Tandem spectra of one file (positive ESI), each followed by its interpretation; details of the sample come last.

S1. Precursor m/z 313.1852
MAJOR (> 30 %) at m/z 133.0854 89.0592 [C4H9O2+].
MODERATE (5–30 %) at m/z 145.0854 [C7H13O3+] 101.0591 [C5H9O2+] 151.0959 [C6H15O4+] 107.0697 [C4H11O3+] 87.0436 [C4H7O2+].
MINOR (≤ 5 %) at m/z 163.0959 [C7H15O4+] 195.1223 119.0696 207.1220 134.0886.
Interpretation: C13H29O8+; most likely C13H28O8 as [M+H]+. No structure assigned. Class: Glycerolipids. It comes off at 2.5 min.

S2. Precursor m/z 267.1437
MAJOR (> 30 %) at m/z 117.0541 [C5H9O3+].
MODERATE (5–30 %) at m/z 89.0592 [C4H9O2+] 133.0854 59.0487 [C3H7O+].
MINOR (≤ 5 %) at m/z 249.1288 161.0802.
Interpretation: The ion is C11H23O7+. Class: Carboxylic acids and derivatives. It comes off at 3.0 min.

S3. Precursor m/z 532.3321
MAJOR (> 30 %) at m/z 133.0853 89.0591 [C4H9O2+] 117.0539 [C5H9O3+] 145.0852 [C7H13O3+] 101.0592 [C5H9O2+].
MODERATE (5–30 %) at m/z 182.1531 [C11H20NO+] 177.1111 [C8H17O4+] 87.0434 [C4H7O2+] 147.1011 [C7H15O3+] 99.0436 [C5H7O2+] 514.2137 103.0748 [C5H11O2+] 107.0697 [C4H11O3+] 161.0802 [C7H13O4+] 207.1218 [C9H19O5+] 163.0958 [C7H15O4+] 251.1487 [C11H23O6+] 157.0485 [C7H9O4+] 131.0694 [C6H11O3+].
MINOR (≤ 5 %) at m/z 161.1164 [C8H17O3+] 59.0490 [C3H7O+] 191.1266.
Interpretation: The ion is C23H50NO12+. It comes off at 4.3 min.

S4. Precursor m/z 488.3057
MAJOR (> 30 %) at m/z 117.0540 [C5H9O3+] 133.0853.
MODERATE (5–30 %) at m/z 89.0591 [C4H9O2+] 161.0801 [C7H13O4+] 177.1114 [C8H17O4+].
MINOR (≤ 5 %) at m/z 118.0574.
Interpretation: C21H46NO11+; most likely C21H42O11 as [M+NH4]+. No structure assigned. Class: Carboxylic acids and derivatives. It comes off at 4.1 min.
Chance of each structure for C21H42O11 [M+NH4]+: CCOCCOCCOCCOCCOCCOCCOCCOCCOCC(=O)OC 40%; CCOC(=O)CCOCCOCCOCCOCCOCCOCCOCCOCCO 25%; not listed 35%

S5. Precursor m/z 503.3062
MAJOR (> 30 %) at m/z 89.0592 [C4H9O2+ (*CCOCCO)] 133.0854.
MODERATE (5–30 %) at m/z 177.1115 [C8H17O4+ (*CCOCCOCCOCCO)] 134.0888 87.0436 [C4H7O2+] 107.0697 [C4H11O3+ (*OCCOCCO)] 90.0624.
MINOR (≤ 5 %) at m/z 131.0697 [C6H11O3+].
Interpretation: undecaethylene glycol, C22H46O12, [M+H]+, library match (level 2). SMILES C(COCCOCCOCCOCCOCCOCCOCCOCCO)OCCOCCO. Belongs to Organic oxygen compounds > Organooxygen compounds. It comes off at 3.8 min.

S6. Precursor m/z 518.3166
MAJOR (> 30 %) at m/z 133.0853 103.0384 [C4H7O3+] 89.0591 [C4H9O2+] 87.0435 [C4H7O2+] 177.1113 [C8H17O4+].
MODERATE (5–30 %) at m/z 131.0696 [C6H11O3+] 110.0958 147.0645 [C6H11O4+] 175.0955 [C8H15O4+] 107.0695 [C4H11O3+] 371.2262 [C16H35O9+] 207.1229 500.1950 113.0592 [C6H9O2+] 163.0956 [C7H15O4+] 501.1826 191.0906 [C8H15O5+].
MINOR (≤ 5 %) at m/z 221.1376 [C10H21O5+] 235.1172 [C10H19O6+] 327.1989 [C14H31O8+] 500.1511 500.2943.
Interpretation: C22H48NO12+; most likely C22H44O12 as [M+NH4]+. No structure assigned. Class: Carboxylic acids and derivatives. It comes off at 3.7 min.
Chance of each structure for C22H44O12 [M+NH4]+: CCOC(=O)COCCOCCOCCOCCOCCOCCOCCOCCOCCO (in silico) 20%; COC(=O)CCOCCOCCOCCOCCOCCOCCOCCOCCOCCO 3%; not listed 77%

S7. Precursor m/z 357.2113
MAJOR (> 30 %) at m/z 133.0853 89.0591 [C4H9O2+].
MODERATE (5–30 %) at m/z 101.0591 [C5H9O2+] 145.0853 [C7H13O3+] 151.0959 [C6H15O4+] 195.1220 [C8H19O5+] 177.1115 [C8H17O4+] 107.0697 [C4H11O3+] 87.0435 [C4H7O2+] 134.0886.
MINOR (≤ 5 %) at m/z 163.0960 [C7H15O4+] 90.0624 119.0696 207.1213 57.0331.
Interpretation: The ion is C15H33O9+. Class: Glycerolipids. It comes off at 2.7 min.

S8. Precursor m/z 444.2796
MAJOR (> 30 %) at m/z 117.0540 [C5H9O3+] 133.0853.
MODERATE (5–30 %) at m/z 89.0591 [C4H9O2+] 161.0802 [C7H13O4+] 118.0573 177.1114 [C8H17O4+].
MINOR (≤ 5 %) at m/z 134.0888.
Interpretation: C19H42NO10+; most likely C19H38O10 as [M+NH4]+. No structure assigned. Class: Carboxylic acids and derivatives. It comes off at 3.9 min.
Chance of each structure for C19H38O10 [M+NH4]+: CCOC(=O)CCOCCOCCOCCOCCOCCOCCOCCO 30%; CCOCCOCCOCCOCCOCCOCCOCCOCC(=O)OC 22%; not listed 48%

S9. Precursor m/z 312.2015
MAJOR (> 30 %) at m/z 117.0540 [C5H9O3+] 267.1429 [C11H23O7+ loss of C2H7N].
MODERATE (5–30 %) at m/z 133.0853 89.0591 [C4H9O2+] 161.0802 [C7H13O4+] 207.1216 [C9H19O5+] 266.1376 294.1325.
MINOR (≤ 5 %) at m/z 294.0960 118.0573 121.0853 179.0905 268.1465 235.1165 131.0695.
Interpretation: C13H30NO7+; most likely C13H26O7 as [M+NH4]+. No structure assigned. It comes off at 3.0 min.
Chance of each structure for C13H26O7 [M+NH4]+: CCOCCOCCOCCOCCOCC(=O)OC 8%; CCOC(=O)CCOCCOCCOCCOCCO 7%; not listed 85%

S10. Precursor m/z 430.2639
MAJOR (> 30 %) at m/z 103.0384 [C4H7O3+] 133.0853 89.0592 [C4H9O2+] 147.0645 [C6H11O4+] 191.0906 [C8H15O5+].
MODERATE (5–30 %) at m/z 87.0435 [C4H7O2+] 131.0697 [C6H11O3+] 177.1115 [C8H17O4+] 207.1216 [C9H19O5+] 175.0963 [C8H15O4+] 235.1167 [C10H19O6+] 163.0956 [C7H15O4+] 412.1443 413.1254 121.0852 [C5H13O3+] 107.0696 [C4H11O3+] 367.1942 [C16H31O9+ loss of C2H9NO] 205.0892 134.0889 204.1226 [C9H18NO4+] 413.1760.
MINOR (≤ 5 %) at m/z 239.1478 [C10H23O6+].
Interpretation: C18H40NO10+; most likely C18H36O10 as [M+NH4]+. No structure assigned. It comes off at 3.2 min.
Chance of each structure for C18H36O10 [M+NH4]+: CCOC(=O)COCCOCCOCCOCCOCCOCCOCCO 35%; COC(=O)CCOCCOCCOCCOCCOCCOCCOCCO 13%; not listed 52%

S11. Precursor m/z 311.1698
MAJOR (> 30 %) at m/z 117.0541 [C5H9O3+].
MODERATE (5–30 %) at m/z 89.0592 [C4H9O2+] 133.0854 293.1484.
MINOR (≤ 5 %) at m/z 293.1145 161.0803 [C7H13O4+] 59.0487 [C3H7O+].
Interpretation: C13H27O8+; most likely C13H26O8 as [M+H]+. No structure assigned. It comes off at 3.4 min.
Chance of each structure for C13H26O8 [M+H]+: COC(=O)COCCOCCOCCOCCOCCO 38%; not listed 62%

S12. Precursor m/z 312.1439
MAJOR (> 30 %) at m/z 266.1378 [C14H20NO4+ loss of CH2O2] 312.1432 [precursor].
MODERATE (5–30 %) at m/z 248.1273 [C14H18NO3+ loss of CH2O2 + H2O] 193.1217 [C12H17O2+] 220.1324 [C13H18NO2+ loss of C2H4O4] 267.1412 294.1327 [C15H20NO5+ loss of H2O] 161.0956 [C11H13O+] 203.1062 [C13H15O2+] 74.0232 [C2H4NO2+] 198.0755 [C9H12NO4+] 175.1112 [C12H15O+] 202.1220 [C13H16NO+] 126.0545 [C6H8NO2+].
MINOR (≤ 5 %) at m/z 88.0388 [C3H6NO2+] 95.0850 [C7H11+] 191.1061 [C12H15O2+] 230.1166 [C14H16NO2+ loss of CH6O4] 152.0701 [C8H10NO2+].
Interpretation: C15H21NO6, seen as [M+H]+. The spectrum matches 3-Pyrrolidineacetic acid, 2-carboxy-4-[(1Z,3E,5R)-5-carboxy-1-methyl-1,3-hexadien-1-yl]-, (2S,3S,4S)-, CC(=CC=CC(C)C(=O)O)C1CNC(C(=O)O)C1CC(=O)O (MSI level 2). Belongs to Carboxylic acids and derivatives. It comes off at 2.9 min.

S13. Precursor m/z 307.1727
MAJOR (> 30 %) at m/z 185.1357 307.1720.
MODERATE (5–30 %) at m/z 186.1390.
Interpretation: Not annotated. It comes off at 4.2 min.

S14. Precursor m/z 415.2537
MAJOR (> 30 %) at m/z 89.0591 [C4H9O2+] 133.0853.
MODERATE (5–30 %) at m/z 177.1114 [C8H17O4+] 107.0697 [C4H11O3+] 134.0886 90.0623.
MINOR (≤ 5 %) at m/z 87.0436 [C4H7O2+].
Interpretation: [M+H]+ of C18H38O10. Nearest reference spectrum Nonaethylene glycol, O(CCO)CCOCCOCCOCCOCCOCCOCCOCCO; the fit is partial, so an isomer is as likely. Compound class: Organooxygen compounds. It comes off at 3.4 min.

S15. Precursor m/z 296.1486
MAJOR (> 30 %) at m/z 296.1481 [precursor].
MODERATE (5–30 %) at m/z 250.1428 [C14H20NO3+ loss of CH2O2] 165.0904 [C10H13O2+] 238.1066 [C12H16NO4+ loss of C3H6O] 191.1060 [C12H15O2+] 149.0955 [C10H13O+].
MINOR (≤ 5 %) at m/z 208.1324 [C12H18NO2+ loss of C3H4O3] 223.1320 [C13H19O3+ loss of C2H3NO2] 192.1008 [C11H14NO2+] 254.1378 [C13H20NO4+ loss of C2H2O] 250.1085 232.1323 [C14H18NO2+ loss of CH2O2 + H2O] 278.1375 [C15H20NO4+ loss of H2O] 278.1010 160.0752 [C10H10NO+] 222.1111 [C12H16NO3+ loss of C3H6O2] 178.0856 [C10H12NO2+] 74.0232 [C2H4NO2+] 264.1212 [C14H18NO4+ loss of CH4O] 190.1220 [C12H16NO+] 251.1456 186.0755 [C8H12NO4+].
Interpretation: C15H22NO5+; most likely C15H21NO5 as [M+H]+. No structure assigned. It comes off at 2.8 min.

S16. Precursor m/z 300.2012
MAJOR (> 30 %) at m/z 133.0853 89.0591 [C4H9O2+ (*CCOCCO)] 283.1740 [C12H27O7+ loss of NH3].
MODERATE (5–30 %) at m/z 177.1115 239.1481 [C10H23O6+ (*OCCOCCOCCOCCOCCO)] 107.0698 [C4H11O3+ (*OCCOCCO)] 195.1218 [C8H19O5+ (*OCCOCCOCCOCCO)] 282.0942.
MINOR (≤ 5 %) at m/z 151.0959 [C6H15O4+ (*OCCOCCOCCO)] 254.1020 282.1330.
Interpretation: Best structure, with high confidence: Hexaethylene glycol, OCCOCCOCCOCCOCCOCCO (C12H26O7, [M+NH4]+). Class: Organooxygen compounds. It comes off at 2.6 min.
Chance of each structure for C12H26O7 [M+NH4]+: Hexaethylene glycol, OCCOCCOCCOCCOCCOCCO 94%; not listed 6%

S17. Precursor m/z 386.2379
MAJOR (> 30 %) at m/z 103.0383 [C4H7O3+] 133.0852 147.0642 [C6H11O4+] 368.1287 89.0591 [C4H9O2+] 191.0908 [C8H15O5+].
MODERATE (5–30 %) at m/z 350.1219 368.1656 322.1277 60.0803 183.0763 342.1807 326.1203 207.1229 308.1141 235.1179 305.0995 368.1983 131.0696 [C6H11O3+] 332.1116 323.1697 290.1019.
Interpretation: The ion is C16H36NO9+. It comes off at 2.9 min.

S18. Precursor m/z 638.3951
MAJOR (> 30 %) at m/z 133.0852 89.0591 [C4H9O2+].
MODERATE (5–30 %) at m/z 177.1113 [C8H17O4+] 101.0590 [C5H9O2+] 145.0852 [C7H13O3+] 87.0434 [C4H7O2+] 107.0696 [C4H11O3+].
MINOR (≤ 5 %) at m/z 131.0696 [C6H11O3+].
Interpretation: C27H60NO15+; most likely C27H56O15 as [M+NH4]+. No structure assigned. Class: Glycerolipids. It comes off at 3.9 min.
Chance of each structure for C27H56O15 [M+NH4]+: OCCOCCOCCOCCOCCOCCOCCOCCOCCOCCOCCOCOCCOCCO 11%; OCCOCCOCCOCCOCCOCCOCC(O)COCCOCCOCCOCCOCCOCCO (in silico) 10%; not listed 79%

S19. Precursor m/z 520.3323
MAJOR (> 30 %) at m/z 133.0854 89.0592 [C4H9O2+].
MODERATE (5–30 %) at m/z 87.0436 [C4H7O2+] 177.1117 [C8H17O4+] 131.0708 107.0704 502.1782 113.0592 422.2100.
MINOR (≤ 5 %) at m/z 175.0966 [C8H15O4+].
Interpretation: Level 3: C22H46O12 | [M+NH4]+ | undecaethylene glycol or isomer | OCCOCCOCCOCCOCCOCCOCCOCCOCCOCCOCCO. Compound class: Organic oxygen compounds / Organooxygen compounds. It comes off at 3.6 min.

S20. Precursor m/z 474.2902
MAJOR (> 30 %) at m/z 103.0385 [C4H7O3+] 133.0854 87.0435 [C4H7O2+] 89.0592 [C4H9O2+].
MODERATE (5–30 %) at m/z 177.1116 [C8H17O4+] 131.0698 [C6H11O3+] 147.0647 [C6H11O4+] 175.0958 [C8H15O4+] 113.0592 [C6H9O2+] 456.1681 107.0701 [C4H11O3+] 191.0917 207.1221 [C9H19O5+] 327.2007 [C14H31O8+] 235.1164 [C10H19O6+] 163.0963 [C7H15O4+] 219.1223 [C10H19O5+].
MINOR (≤ 5 %) at m/z 429.2298 [C18H37O11+ loss of C2H7N] 117.0907 [C6H13O2+] 121.0853 221.1370 457.1540.
Interpretation: C20H44NO11+; most likely C20H40O11 as [M+NH4]+. No structure assigned. It comes off at 3.5 min.
Chance of each structure for C20H40O11 [M+NH4]+: CCOC(=O)COCCOCCOCCOCCOCCOCCOCCOCCO (in silico) 19%; not listed 81%

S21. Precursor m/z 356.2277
MAJOR (> 30 %) at m/z 117.0540 [C5H9O3+].
MODERATE (5–30 %) at m/z 133.0853 89.0592 [C4H9O2+] 311.1690 [C13H27O8+ loss of C2H7N] 161.0802 [C7H13O4+] 177.1116 [C8H17O4+] 356.2265 [precursor].
MINOR (≤ 5 %) at m/z 338.1216 118.0575.
Interpretation: C15H34NO8+; most likely C15H30O8 as [M+NH4]+. No structure assigned. It comes off at 3.4 min.
Chance of each structure for C15H30O8 [M+NH4]+: CCOCCOCCOCCOCCOCCOCC(=O)OC 30%; CCOC(=O)CCOCCOCCOCCOCCOCCO 4%; not listed 66%

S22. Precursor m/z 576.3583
MAJOR (> 30 %) at m/z 117.0540 [C5H9O3+] 133.0853 89.0592 [C4H9O2+].
MODERATE (5–30 %) at m/z 161.0802 [C7H13O4+] 177.1118 [C8H17O4+] 118.0575.
MINOR (≤ 5 %) at m/z 87.0435 59.0487.
Interpretation: C25H54NO13+; most likely C25H50O13 as [M+NH4]+. No structure assigned. Class: Carboxylic acids and derivatives. It comes off at 4.5 min.
Chance of each structure for C25H50O13 [M+NH4]+: CCOCCOCCOCCOCCOCCOCCOCCOCCOCCOCCOCC(=O)OC 29%; CCOC(=O)CCOCCOCCOCCOCCOCCOCCOCCOCCOCCOCCO 6%; not listed 65%

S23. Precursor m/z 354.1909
MAJOR (> 30 %) at m/z 294.1689 [C16H24NO4+ loss of C2H4O2] 354.1886 [precursor].
MODERATE (5–30 %) at m/z 322.1278 262.1430 [C15H20NO3+ loss of C3H8O3] 88.0388 [C3H6NO2+] 294.1341 234.1482 [C14H20NO2+] 336.1426 276.1213 [C15H18NO4+ loss of C3H10O2] 304.1180 202.1215 [C13H16NO+] 336.1792 [C18H26NO5+ loss of H2O] 203.1058 [C13H15O2+] 205.1215 [C13H17O2+] 251.1266 [C14H19O4+] 155.1059 [C9H15O2+] 322.1689 175.1115 [C12H15O+] 95.0851 [C7H11+] 262.1058 280.1152 290.1395.
Interpretation: C18H28NO6+; most likely C18H27NO6 as [M+H]+. No structure assigned. Class: Carboxylic acids and derivatives. It comes off at 4.9 min.
Chance of each structure for C18H27NO6 [M+H]+: COC(=O)CC1C(C(C)=CC=CC(C)C(=O)OC)CNC1C(=O)OC (in silico) 12%; not listed 88%

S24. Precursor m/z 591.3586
MAJOR (> 30 %) at m/z 89.0591 [C4H9O2+ (*CCOCCO)] 133.0853.
MODERATE (5–30 %) at m/z 87.0435 [C4H7O2+] 177.1113 [C8H17O4+ (*CCOCCOCCOCCO)] 107.0697 134.0885 90.0624.
MINOR (≤ 5 %) at m/z 131.0698 [C6H11O3+].
Interpretation: Neutral formula C26H54O14 ([M+H]+); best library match HO-PEG13-OH, SMILES OCCOCCOCCOCCOCCOCCOCCOCCOCCOCCOCCOCCOCCO. It comes off at 4.2 min.

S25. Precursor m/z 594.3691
MAJOR (> 30 %) at m/z 133.0852 89.0591 [C4H9O2+].
MODERATE (5–30 %) at m/z 177.1114 [C8H17O4+] 145.0851 [C7H13O3+] 101.0591 [C5H9O2+] 87.0434 [C4H7O2+] 107.0694 [C4H11O3+].
MINOR (≤ 5 %) at m/z 189.1107 [C9H17O4+] 195.1213 131.0699.
Interpretation: C25H56NO14+; most likely C25H52O14 as [M+NH4]+. No structure assigned. Class: Glycerolipids. It comes off at 3.8 min.
Chance of each structure for C25H52O14 [M+NH4]+: OCCOCCOCCOCCOCCOCCOCC(O)COCCOCCOCCOCCOCCO (in silico) 7%; OCCOCCOCCOCCOCCOCCOCCOCCOCCOCCOCCOCC(O)CO (in silico) 5%; COC(O)COCCOCCOCCOCCOCCOCCOCCOCCOCCOCCOCCO 4%; OCCOCCOCCOCCOCCOCCOCCOCC(O)COCCOCCOCCOCCO (in silico) 3%; not listed 81%

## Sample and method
Source given for the study: environmental samples
Acquired on: LTQ Orbitrap Elite
Material: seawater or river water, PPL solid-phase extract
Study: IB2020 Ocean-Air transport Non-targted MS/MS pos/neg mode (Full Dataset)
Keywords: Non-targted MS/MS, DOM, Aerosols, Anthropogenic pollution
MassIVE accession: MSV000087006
